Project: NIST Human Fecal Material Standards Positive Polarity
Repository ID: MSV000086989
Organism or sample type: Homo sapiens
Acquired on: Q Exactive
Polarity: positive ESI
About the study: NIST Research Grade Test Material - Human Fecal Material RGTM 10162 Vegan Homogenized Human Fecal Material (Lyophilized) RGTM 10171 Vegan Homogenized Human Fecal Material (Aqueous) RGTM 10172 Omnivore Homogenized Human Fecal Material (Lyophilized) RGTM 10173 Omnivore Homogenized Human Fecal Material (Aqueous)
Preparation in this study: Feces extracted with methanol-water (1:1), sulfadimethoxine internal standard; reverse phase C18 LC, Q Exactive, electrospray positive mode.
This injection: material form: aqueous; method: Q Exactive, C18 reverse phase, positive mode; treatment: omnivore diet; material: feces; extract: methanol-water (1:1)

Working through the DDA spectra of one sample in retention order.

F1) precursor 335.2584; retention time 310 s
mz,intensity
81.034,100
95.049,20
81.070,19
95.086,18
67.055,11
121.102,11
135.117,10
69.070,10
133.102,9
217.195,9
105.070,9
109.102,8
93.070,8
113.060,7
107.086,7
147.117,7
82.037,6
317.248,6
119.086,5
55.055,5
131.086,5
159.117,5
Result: Ion formula C21H35O3+; adduct and structure open.
Fragment ions: m/z 55.055 C4H7+; m/z 67.055 C5H7+; m/z 69.070 C5H9+; m/z 81.034 C5H5O+; m/z 81.070 C6H9+; m/z 93.070 C7H9+; m/z 95.049 C6H7O+; m/z 95.086 C7H11+; m/z 105.070 C8H9+; m/z 107.086 C8H11+; m/z 109.102 C8H13+; m/z 113.060 C6H9O2+; m/z 119.086 C9H11+; m/z 121.102 C9H13+; m/z 131.086 C10H11+; m/z 133.102 C10H13+; m/z 135.117 C10H15+; m/z 147.117 C11H15+ (C10H20O3 lost); m/z 159.117 C12H15+ (C9H20O3 lost); m/z 217.195 C16H25+ (C5H10O3 lost); m/z 317.248 C21H33O2+ (H2O lost)

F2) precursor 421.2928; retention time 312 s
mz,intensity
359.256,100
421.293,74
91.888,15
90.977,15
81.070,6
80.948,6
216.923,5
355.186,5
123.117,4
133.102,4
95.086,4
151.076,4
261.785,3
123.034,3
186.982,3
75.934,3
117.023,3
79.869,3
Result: Unknown.

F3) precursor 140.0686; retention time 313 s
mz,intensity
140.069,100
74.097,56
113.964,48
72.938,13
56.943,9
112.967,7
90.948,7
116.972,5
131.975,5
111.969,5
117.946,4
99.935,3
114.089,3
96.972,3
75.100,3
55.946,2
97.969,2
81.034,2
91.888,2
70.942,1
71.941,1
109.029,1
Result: Unknown.

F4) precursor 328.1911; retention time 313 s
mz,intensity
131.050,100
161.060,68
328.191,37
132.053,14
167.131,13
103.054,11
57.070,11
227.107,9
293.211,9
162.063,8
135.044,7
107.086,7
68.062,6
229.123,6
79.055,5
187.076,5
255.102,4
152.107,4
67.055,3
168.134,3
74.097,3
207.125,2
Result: Ion formula C20H26NO3+; adduct and structure open. Likely class: Benzodioxoles.
Fragment ions: m/z 57.070 C4H9+; m/z 79.055 C6H7+; m/z 103.054 C8H7+; m/z 107.086 C8H11+; m/z 131.050 C9H7O+ (C11H19NO2 lost); m/z 135.044 C8H7O2+ (C12H19NO lost); m/z 161.060 C10H9O2+ (C10H17NO lost); m/z 187.076 C12H11O2+ (C8H15NO lost); m/z 227.107 C15H15O2+ (C5H11NO lost); m/z 229.123 C15H17O2+ (C5H9NO lost); m/z 328.191 precursor

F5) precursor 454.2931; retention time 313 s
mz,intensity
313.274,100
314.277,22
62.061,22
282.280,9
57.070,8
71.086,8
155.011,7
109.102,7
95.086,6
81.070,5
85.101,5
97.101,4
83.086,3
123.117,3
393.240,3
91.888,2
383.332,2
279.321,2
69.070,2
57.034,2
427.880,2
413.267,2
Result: Level 3: LPE 16:0 | C21H44NO7P | [M+H]+.
Fragment ions: m/z 57.070 C4H9+; m/z 62.061 C2H8NO+; m/z 71.086 C5H11+; m/z 81.070 C6H9+; m/z 85.101 C6H13+; m/z 95.086 C7H11+; m/z 109.102 C8H13+; m/z 155.011 C3H8O5P+; m/z 282.280 C18H36NO+ (C3H9O6P lost); m/z 313.274 C19H37O3+ (C2H8NO4P lost)

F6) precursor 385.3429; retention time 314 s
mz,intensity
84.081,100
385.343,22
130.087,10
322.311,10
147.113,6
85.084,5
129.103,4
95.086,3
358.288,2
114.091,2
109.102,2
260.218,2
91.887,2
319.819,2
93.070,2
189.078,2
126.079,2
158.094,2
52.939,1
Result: Ion C22H45N2O3+, likely [M+H]+ of C22H44N2O3; structure open. Likely class: Carboxylic acids and derivatives.
Fragment ions: m/z 84.081 C5H10N+; m/z 130.087 C6H12NO2+; m/z 147.113 C6H15N2O2+; m/z 322.311 C21H40NO+ (CH5NO2 lost); m/z 385.343 precursor
Candidates for C22H44N2O3 [M+H]+, with the chance of each: 2-amino-6-(hexadecanoylamino)hexanoic acid, CCCCCCCCCCCCCCCC(=O)NCCCCC(N)C(=O)O, p=18%; Lys-C16:0, CCCCCCCCCCCCCCCC(=O)NC(CCCCN)C(=O)O, p=12%; none of these, p=70%

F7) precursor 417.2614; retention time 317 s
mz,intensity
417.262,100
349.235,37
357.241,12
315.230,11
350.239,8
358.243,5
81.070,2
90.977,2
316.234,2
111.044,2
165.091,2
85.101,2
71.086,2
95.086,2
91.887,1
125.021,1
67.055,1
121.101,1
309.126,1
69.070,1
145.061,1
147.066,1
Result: Ion C23H38NaO5+, likely [M+Na]+ of C23H38O5; structure open.
Fragment ions: m/z 71.086 C5H11+; m/z 81.070 C6H9+; m/z 85.101 C6H13+; m/z 95.086 C7H11+; m/z 111.044 C6H7O2+; m/z 165.091 C10H13O2+; m/z 315.230 C19H32NaO2+ (C4H6O3 lost); m/z 349.235 C19H34NaO4+ (C4H4O lost); m/z 357.241 C21H34NaO3+ (C2H4O2 lost); m/z 417.262 precursor

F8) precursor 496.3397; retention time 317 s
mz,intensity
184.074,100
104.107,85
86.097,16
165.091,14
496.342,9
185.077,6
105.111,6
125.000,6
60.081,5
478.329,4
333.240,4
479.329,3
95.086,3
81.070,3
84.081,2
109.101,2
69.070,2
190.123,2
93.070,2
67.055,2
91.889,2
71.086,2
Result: lysophosphatidylcholine; LPC 16:0; C24H50NO7P; [M+H]+.
Fragment ions: m/z 60.081 C3H10N+; m/z 86.097 C5H12N+; m/z 104.107 C5H14NO+; m/z 125.000 C2H6O4P+; m/z 165.091 C10H13O2+; m/z 184.074 C5H15NO4P+; m/z 496.342 precursor

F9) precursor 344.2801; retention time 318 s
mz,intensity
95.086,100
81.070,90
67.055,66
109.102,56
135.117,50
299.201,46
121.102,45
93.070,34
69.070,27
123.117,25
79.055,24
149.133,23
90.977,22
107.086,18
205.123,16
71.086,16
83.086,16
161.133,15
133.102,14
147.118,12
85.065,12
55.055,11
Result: Ion C19H38NO4+, likely [M+NH4]+ of C19H34O4; structure open.
Fragment ions: m/z 55.055 C4H7+; m/z 67.055 C5H7+; m/z 69.070 C5H9+; m/z 71.086 C5H11+; m/z 79.055 C6H7+; m/z 81.070 C6H9+; m/z 83.086 C6H11+; m/z 85.065 C5H9O+; m/z 93.070 C7H9+; m/z 95.086 C7H11+; m/z 107.086 C8H11+; m/z 109.102 C8H13+; m/z 121.102 C9H13+; m/z 123.117 C9H15+; m/z 133.102 C10H13+; m/z 135.117 C10H15+; m/z 147.118 C11H15+ (C8H23NO4 lost); m/z 149.133 C11H17+ (C8H21NO4 lost); m/z 161.133 C12H17+ (C7H21NO4 lost)

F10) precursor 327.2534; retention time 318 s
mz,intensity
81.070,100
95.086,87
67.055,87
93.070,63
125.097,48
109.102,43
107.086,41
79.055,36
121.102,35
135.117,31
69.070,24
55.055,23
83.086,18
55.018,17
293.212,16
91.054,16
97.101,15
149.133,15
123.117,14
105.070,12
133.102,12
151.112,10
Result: Ion C19H35O4+, likely [M+H]+ of C19H34O4; structure open. Likely class: Fatty Acyls.
Fragment ions: m/z 55.018 C3H3O+; m/z 55.055 C4H7+; m/z 67.055 C5H7+; m/z 69.070 C5H9+; m/z 79.055 C6H7+; m/z 81.070 C6H9+; m/z 83.086 C6H11+; m/z 91.054 C7H7+; m/z 93.070 C7H9+; m/z 95.086 C7H11+; m/z 97.101 C7H13+; m/z 105.070 C8H9+; m/z 107.086 C8H11+; m/z 109.102 C8H13+; m/z 121.102 C9H13+; m/z 123.117 C9H15+; m/z 125.097 C8H13O+; m/z 133.102 C10H13+ (C9H22O4 lost); m/z 135.117 C10H15+ (C9H20O4 lost); m/z 149.133 C11H17+ (C8H18O4 lost); m/z 151.112 C10H15O+ (C9H20O3 lost); m/z 293.212 C18H29O3+ (CH6O lost)

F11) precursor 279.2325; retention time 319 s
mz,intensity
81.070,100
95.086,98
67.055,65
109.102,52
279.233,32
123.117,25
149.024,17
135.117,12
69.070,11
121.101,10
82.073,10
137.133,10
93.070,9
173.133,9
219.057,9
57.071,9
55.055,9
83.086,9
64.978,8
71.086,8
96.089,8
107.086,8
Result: Ion formula C18H31O2+; adduct and structure open. Likely class: Fatty Acyls.
Fragment ions: m/z 55.055 C4H7+; m/z 57.071 C4H9+; m/z 67.055 C5H7+; m/z 69.070 C5H9+; m/z 71.086 C5H11+; m/z 81.070 C6H9+ (C12H22O2 lost); m/z 83.086 C6H11+ (C12H20O2 lost); m/z 93.070 C7H9+ (C11H22O2 lost); m/z 95.086 C7H11+ (C11H20O2 lost); m/z 107.086 C8H11+ (C10H20O2 lost); m/z 109.102 C8H13+ (C10H18O2 lost); m/z 121.101 C9H13+ (C9H18O2 lost); m/z 123.117 C9H15+ (C9H16O2 lost); m/z 135.117 C10H15+ (C8H16O2 lost); m/z 137.133 C10H17+ (C8H14O2 lost); m/z 279.233 precursor

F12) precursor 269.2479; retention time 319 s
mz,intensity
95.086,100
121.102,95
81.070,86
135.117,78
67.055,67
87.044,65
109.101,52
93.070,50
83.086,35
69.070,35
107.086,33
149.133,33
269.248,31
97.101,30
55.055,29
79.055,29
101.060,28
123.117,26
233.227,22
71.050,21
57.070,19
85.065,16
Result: Ion formula C17H33O2+; adduct and structure open.
Fragment ions: m/z 55.055 C4H7+; m/z 57.070 C4H9+; m/z 67.055 C5H7+; m/z 69.070 C5H9+; m/z 71.050 C4H7O+ (C13H26O lost); m/z 79.055 C6H7+ (C11H26O2 lost); m/z 81.070 C6H9+ (C11H24O2 lost); m/z 83.086 C6H11+ (C11H22O2 lost); m/z 85.065 C5H9O+ (C12H24O lost); m/z 87.044 C4H7O2+ (C13H26 lost); m/z 93.070 C7H9+ (C10H24O2 lost); m/z 95.086 C7H11+ (C10H22O2 lost); m/z 97.101 C7H13+ (C10H20O2 lost); m/z 101.060 C5H9O2+ (C12H24 lost); m/z 107.086 C8H11+ (C9H22O2 lost); m/z 109.101 C8H13+ (C9H20O2 lost); m/z 121.102 C9H13+ (C8H20O2 lost); m/z 123.117 C9H15+ (C8H18O2 lost); m/z 135.117 C10H15+ (C7H18O2 lost); m/z 233.227 C17H29+ (2 H2O lost); m/z 269.248 precursor

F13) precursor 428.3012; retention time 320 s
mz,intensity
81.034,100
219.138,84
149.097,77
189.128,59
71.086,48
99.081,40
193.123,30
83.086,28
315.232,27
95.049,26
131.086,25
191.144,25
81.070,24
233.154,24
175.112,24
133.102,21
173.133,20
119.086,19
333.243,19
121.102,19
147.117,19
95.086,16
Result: Ion formula C23H42NO6+; adduct and structure open.
Fragment ions: m/z 71.086 C5H11+; m/z 81.034 C5H5O+; m/z 81.070 C6H9+; m/z 83.086 C6H11+; m/z 95.049 C6H7O+; m/z 95.086 C7H11+; m/z 99.081 C6H11O+; m/z 119.086 C9H11+; m/z 121.102 C9H13+; m/z 131.086 C10H11+; m/z 133.102 C10H13+; m/z 147.117 C11H15+; m/z 149.097 C10H13O+; m/z 173.133 C13H17+; m/z 175.112 C12H15O+; m/z 189.128 C13H17O+; m/z 191.144 C13H19O+; m/z 193.123 C12H17O2+; m/z 219.138 C14H19O2+; m/z 233.154 C15H21O2+ (C8H21NO4 lost); m/z 315.232 C21H31O2+ (C2H11NO4 lost); m/z 333.243 C21H33O3+ (C2H9NO3 lost)

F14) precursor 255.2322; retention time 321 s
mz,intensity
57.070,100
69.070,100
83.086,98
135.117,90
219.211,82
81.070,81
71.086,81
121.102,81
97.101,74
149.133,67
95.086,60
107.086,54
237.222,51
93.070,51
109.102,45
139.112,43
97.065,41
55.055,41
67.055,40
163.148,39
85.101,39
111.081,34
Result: Ion formula C16H31O2+; adduct and structure open. Likely class: Fatty Acyls.
Fragment ions: m/z 55.055 C4H7+; m/z 57.070 C4H9+ (C12H22O2 lost); m/z 67.055 C5H7+ (C11H24O2 lost); m/z 69.070 C5H9+ (C11H22O2 lost); m/z 71.086 C5H11+ (C11H20O2 lost); m/z 81.070 C6H9+ (C10H22O2 lost); m/z 83.086 C6H11+ (C10H20O2 lost); m/z 85.101 C6H13+ (C10H18O2 lost); m/z 93.070 C7H9+ (C9H22O2 lost); m/z 95.086 C7H11+ (C9H20O2 lost); m/z 97.065 C6H9O+ (C10H22O lost); m/z 97.101 C7H13+ (C9H18O2 lost); m/z 107.086 C8H11+ (C8H20O2 lost); m/z 109.102 C8H13+ (C8H18O2 lost); m/z 111.081 C7H11O+ (C9H20O lost); m/z 121.102 C9H13+ (C7H18O2 lost); m/z 135.117 C10H15+ (C6H16O2 lost); m/z 139.112 C9H15O+ (C7H16O lost); m/z 219.211 C16H27+ (2 H2O lost); m/z 237.222 C16H29O+ (H2O lost)

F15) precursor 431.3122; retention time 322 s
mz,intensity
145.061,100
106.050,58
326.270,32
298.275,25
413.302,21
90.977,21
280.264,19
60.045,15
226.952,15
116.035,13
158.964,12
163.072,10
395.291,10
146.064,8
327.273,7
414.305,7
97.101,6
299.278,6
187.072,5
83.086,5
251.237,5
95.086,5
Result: Ion C22H43N2O6+, likely [M+H]+ of C22H42N2O6; structure open. Likely class: Carboxylic acids and derivatives.
Fragment ions: m/z 60.045 C2H6NO+; m/z 83.086 C6H11+; m/z 95.086 C7H11+; m/z 97.101 C7H13+; m/z 106.050 C3H8NO3+; m/z 116.035 C4H6NO3+; m/z 145.061 C5H9N2O3+; m/z 163.072 C5H11N2O4+; m/z 187.072 C7H11N2O4+; m/z 251.237 C17H31O+ (C5H12N2O5 lost); m/z 280.264 C18H34NO+ (C4H9NO5 lost); m/z 298.275 C18H36NO2+ (C4H7NO4 lost); m/z 326.270 C19H36NO3+ (C3H7NO3 lost); m/z 395.291 C22H39N2O4+ (2 H2O lost); m/z 413.302 C22H41N2O5+ (H2O lost)
Candidates for C22H42N2O6 [M+H]+, with the chance of each: N-3-hydroxy-13-methyl-hexadecanoyl glycyl-serine, CC(C)CCCCCCCCCCCC(O)CC(=O)NCC(=O)NC(CO)C(=O)O, p=30%; CCCCCCCCCCCCCCC(O)CC(=O)NCC(=O)NC(CO)C(=O)O (in silico), p=3%; CCCC(C)CCCCCCCCCC(O)CC(=O)NCC(=O)NC(CO)C(=O)O, p=3%; none of these, p=64%

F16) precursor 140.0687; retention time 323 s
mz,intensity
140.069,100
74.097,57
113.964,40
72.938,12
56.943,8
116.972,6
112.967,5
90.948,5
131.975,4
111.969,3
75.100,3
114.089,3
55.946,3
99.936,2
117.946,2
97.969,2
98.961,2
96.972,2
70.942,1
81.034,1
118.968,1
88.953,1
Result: Not annotated.

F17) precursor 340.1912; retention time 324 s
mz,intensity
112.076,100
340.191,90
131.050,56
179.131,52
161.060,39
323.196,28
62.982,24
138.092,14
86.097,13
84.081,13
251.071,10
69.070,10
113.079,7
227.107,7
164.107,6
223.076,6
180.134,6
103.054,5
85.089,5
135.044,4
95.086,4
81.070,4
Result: Ion formula C21H26NO3+; adduct and structure open. Likely class: Benzodioxoles.
Fragment ions: m/z 69.070 C5H9+; m/z 84.081 C5H10N+; m/z 86.097 C5H12N+; m/z 103.054 C8H7+; m/z 112.076 C6H10NO+; m/z 131.050 C9H7O+; m/z 135.044 C8H7O2+; m/z 138.092 C8H12NO+; m/z 161.060 C10H9O2+ (C11H17NO lost); m/z 164.107 C10H14NO+ (C11H12O2 lost); m/z 179.131 C11H17NO+•; m/z 223.076 C15H11O2+ (C6H15NO lost); m/z 227.107 C15H15O2+ (C6H11NO lost); m/z 340.191 precursor

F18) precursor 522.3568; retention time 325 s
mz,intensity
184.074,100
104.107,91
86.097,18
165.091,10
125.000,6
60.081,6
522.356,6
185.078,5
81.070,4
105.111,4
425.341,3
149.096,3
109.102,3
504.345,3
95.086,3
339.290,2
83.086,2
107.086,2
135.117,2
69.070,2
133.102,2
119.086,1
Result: Level 3: LPC 18:1 | C26H52NO7P | [M+H]+.
Fragment ions: m/z 60.081 C3H10N+; m/z 81.070 C6H9+; m/z 86.097 C5H12N+; m/z 104.107 C5H14NO+; m/z 125.000 C2H6O4P+; m/z 165.091 C10H13O2+; m/z 184.074 C5H15NO4P+; m/z 522.356 precursor

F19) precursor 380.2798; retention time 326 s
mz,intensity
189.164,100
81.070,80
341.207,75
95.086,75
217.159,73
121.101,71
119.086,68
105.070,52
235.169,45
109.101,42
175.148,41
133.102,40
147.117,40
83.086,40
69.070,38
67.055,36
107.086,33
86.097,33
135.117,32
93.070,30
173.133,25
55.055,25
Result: Ion formula C22H38NO4+; adduct and structure open.
Fragment ions: m/z 55.055 C4H7+; m/z 67.055 C5H7+; m/z 69.070 C5H9+; m/z 81.070 C6H9+; m/z 83.086 C6H11+; m/z 93.070 C7H9+; m/z 95.086 C7H11+; m/z 105.070 C8H9+; m/z 107.086 C8H11+; m/z 109.101 C8H13+; m/z 119.086 C9H11+; m/z 121.101 C9H13+; m/z 133.102 C10H13+; m/z 135.117 C10H15+; m/z 147.117 C11H15+; m/z 173.133 C13H17+; m/z 175.148 C13H19+; m/z 189.164 C14H21+ (C8H17NO4 lost); m/z 217.159 C15H21O+ (C7H17NO3 lost); m/z 235.169 C15H23O2+ (C7H15NO2 lost)

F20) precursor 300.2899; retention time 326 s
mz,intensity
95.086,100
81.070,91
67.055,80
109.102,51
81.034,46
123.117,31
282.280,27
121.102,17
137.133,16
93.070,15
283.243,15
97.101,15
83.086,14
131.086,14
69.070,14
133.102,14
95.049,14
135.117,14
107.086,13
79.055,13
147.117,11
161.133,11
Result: Ion C18H38NO2+, likely [M+H]+ of C18H37NO2; structure open.
Fragment ions: m/z 67.055 C5H7+; m/z 69.070 C5H9+; m/z 79.055 C6H7+; m/z 81.034 C5H5O+; m/z 81.070 C6H9+; m/z 83.086 C6H11+; m/z 93.070 C7H9+; m/z 95.049 C6H7O+; m/z 95.086 C7H11+; m/z 97.101 C7H13+; m/z 107.086 C8H11+ (C10H27NO2 lost); m/z 109.102 C8H13+ (C10H25NO2 lost); m/z 121.102 C9H13+ (C9H25NO2 lost); m/z 123.117 C9H15+ (C9H23NO2 lost); m/z 133.102 C10H13+ (C8H25NO2 lost); m/z 135.117 C10H15+ (C8H23NO2 lost); m/z 137.133 C10H17+ (C8H21NO2 lost); m/z 147.117 C11H15+ (C7H23NO2 lost); m/z 161.133 C12H17+ (C6H21NO2 lost); m/z 282.280 C18H36NO+ (H2O lost)
Candidates for C18H37NO2 [M+H]+, with the chance of each: 1-aminooctadec-9-ene-1,12-diol, CCCCCCC(O)CC=CCCCCCCCC(N)O, p=6%; 2-amino-3-hydroxyoctadecanal, CCCCCCCCCCCCCCCC(O)C(N)C=O, p=5%; none of these, p=89%

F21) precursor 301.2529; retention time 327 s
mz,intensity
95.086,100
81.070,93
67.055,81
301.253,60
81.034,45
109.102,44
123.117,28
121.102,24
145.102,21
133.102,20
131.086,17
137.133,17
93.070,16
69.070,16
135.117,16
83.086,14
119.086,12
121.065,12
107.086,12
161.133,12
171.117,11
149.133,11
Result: Ion formula C21H33O+; adduct and structure open.
Fragment ions: m/z 67.055 C5H7+; m/z 69.070 C5H9+; m/z 81.034 C5H5O+; m/z 81.070 C6H9+; m/z 83.086 C6H11+; m/z 93.070 C7H9+; m/z 95.086 C7H11+; m/z 107.086 C8H11+ (C13H22O lost); m/z 109.102 C8H13+ (C13H20O lost); m/z 119.086 C9H11+ (C12H22O lost); m/z 121.065 C8H9O+ (C13H24 lost); m/z 121.102 C9H13+ (C12H20O lost); m/z 123.117 C9H15+ (C12H18O lost); m/z 131.086 C10H11+ (C11H22O lost); m/z 133.102 C10H13+ (C11H20O lost); m/z 135.117 C10H15+ (C11H18O lost); m/z 137.133 C10H17+ (C11H16O lost); m/z 145.102 C11H13+ (C10H20O lost); m/z 149.133 C11H17+ (C10H16O lost); m/z 161.133 C12H17+ (C9H16O lost); m/z 171.117 C13H15+ (C8H18O lost); m/z 301.253 precursor

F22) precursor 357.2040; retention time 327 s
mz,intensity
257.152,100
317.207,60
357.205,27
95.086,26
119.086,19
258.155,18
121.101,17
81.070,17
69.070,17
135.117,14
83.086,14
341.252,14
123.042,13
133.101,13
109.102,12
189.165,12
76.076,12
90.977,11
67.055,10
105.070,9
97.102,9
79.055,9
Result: Ion C20H30NaO4+, likely [M+Na]+ of C20H30O4; structure open.
Fragment ions: m/z 67.055 C5H7+; m/z 69.070 C5H9+; m/z 79.055 C6H7+; m/z 81.070 C6H9+; m/z 83.086 C6H11+; m/z 95.086 C7H11+; m/z 97.102 C7H13+; m/z 105.070 C8H9+; m/z 109.102 C8H13+; m/z 119.086 C9H11+; m/z 121.101 C9H13+; m/z 123.042 C5H8NaO2+; m/z 133.101 C10H13+; m/z 135.117 C10H15+; m/z 189.165 C14H21+ (C6H9NaO4 lost); m/z 257.152 C15H22NaO2+ (C5H8O2 lost); m/z 357.205 precursor
Candidates for C20H30O4 [M+Na]+, with the chance of each: CC=C(C)C(=O)OC1C=C(C(=O)O)CCC=C(C)CCCC1(C)C, p=23%; Lapidine, CC=C(C)C(=O)OC1CC(C)=CC(=O)C2(C)CCC(O)(C(C)C)C12, p=8%; none of these, p=69%

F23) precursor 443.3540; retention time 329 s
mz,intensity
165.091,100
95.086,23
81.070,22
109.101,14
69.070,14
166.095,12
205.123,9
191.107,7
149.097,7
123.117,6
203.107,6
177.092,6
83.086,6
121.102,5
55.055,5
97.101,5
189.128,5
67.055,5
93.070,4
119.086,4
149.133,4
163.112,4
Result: Ion formula C29H47O3+; adduct and structure open. Likely class: Prenol lipids.
Fragment ions: m/z 55.055 C4H7+; m/z 67.055 C5H7+; m/z 69.070 C5H9+; m/z 81.070 C6H9+; m/z 83.086 C6H11+; m/z 93.070 C7H9+; m/z 95.086 C7H11+; m/z 97.101 C7H13+; m/z 109.101 C8H13+; m/z 119.086 C9H11+; m/z 121.102 C9H13+; m/z 123.117 C9H15+; m/z 149.097 C10H13O+; m/z 149.133 C11H17+; m/z 163.112 C11H15O+; m/z 165.091 C10H13O2+; m/z 177.092 C11H13O2+; m/z 189.128 C13H17O+; m/z 191.107 C12H15O2+; m/z 203.107 C13H15O2+; m/z 205.123 C13H17O2+
Candidates, with the chance of each: 13'-carboxy-alpha-tocopherol, Cc1c(C)c2c(c(C)c1O)CCC(C)(CCCC(C)CCCC(C)CCCC(C)C(=O)O)O2 as [M+H-H2O]+, p=9%; CC(C=O)=CCCC(C)CCCC(C)CCCC1(C)CCc2c(C)c(O)c(C)c(C)c2O1 as [M+H]+ (in silico), p=3%; none of these, p=88%

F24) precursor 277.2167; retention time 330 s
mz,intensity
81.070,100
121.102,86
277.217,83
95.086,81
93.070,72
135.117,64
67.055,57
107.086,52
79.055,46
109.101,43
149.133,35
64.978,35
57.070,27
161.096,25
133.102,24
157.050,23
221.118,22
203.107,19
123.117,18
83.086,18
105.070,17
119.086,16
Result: Ion formula C18H29O2+; adduct and structure open.
Fragment ions: m/z 57.070 C4H9+; m/z 67.055 C5H7+; m/z 79.055 C6H7+ (C12H22O2 lost); m/z 81.070 C6H9+ (C12H20O2 lost); m/z 83.086 C6H11+ (C12H18O2 lost); m/z 93.070 C7H9+ (C11H20O2 lost); m/z 95.086 C7H11+ (C11H18O2 lost); m/z 105.070 C8H9+ (C10H20O2 lost); m/z 107.086 C8H11+ (C10H18O2 lost); m/z 109.101 C8H13+ (C10H16O2 lost); m/z 119.086 C9H11+ (C9H18O2 lost); m/z 121.102 C9H13+ (C9H16O2 lost); m/z 123.117 C9H15+ (C9H14O2 lost); m/z 133.102 C10H13+ (C8H16O2 lost); m/z 135.117 C10H15+ (C8H14O2 lost); m/z 149.133 C11H17+ (C7H12O2 lost); m/z 161.096 C11H13O+ (C7H16O lost); m/z 277.217 precursor

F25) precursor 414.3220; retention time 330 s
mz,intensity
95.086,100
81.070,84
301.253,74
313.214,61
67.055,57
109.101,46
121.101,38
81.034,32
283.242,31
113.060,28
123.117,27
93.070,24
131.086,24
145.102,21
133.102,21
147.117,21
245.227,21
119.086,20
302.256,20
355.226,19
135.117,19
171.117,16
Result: Ion C23H44NO5+, likely [M+NH4]+ of C23H40O5; structure open.
Fragment ions: m/z 67.055 C5H7+; m/z 81.034 C5H5O+; m/z 81.070 C6H9+; m/z 93.070 C7H9+; m/z 95.086 C7H11+; m/z 109.101 C8H13+; m/z 113.060 C6H9O2+; m/z 119.086 C9H11+; m/z 121.101 C9H13+; m/z 123.117 C9H15+; m/z 131.086 C10H11+; m/z 133.102 C10H13+; m/z 135.117 C10H15+; m/z 145.102 C11H13+; m/z 147.117 C11H15+; m/z 171.117 C13H15+; m/z 283.242 C21H31+ (C2H13NO5 lost); m/z 301.253 C21H33O+ (C2H11NO4 lost)
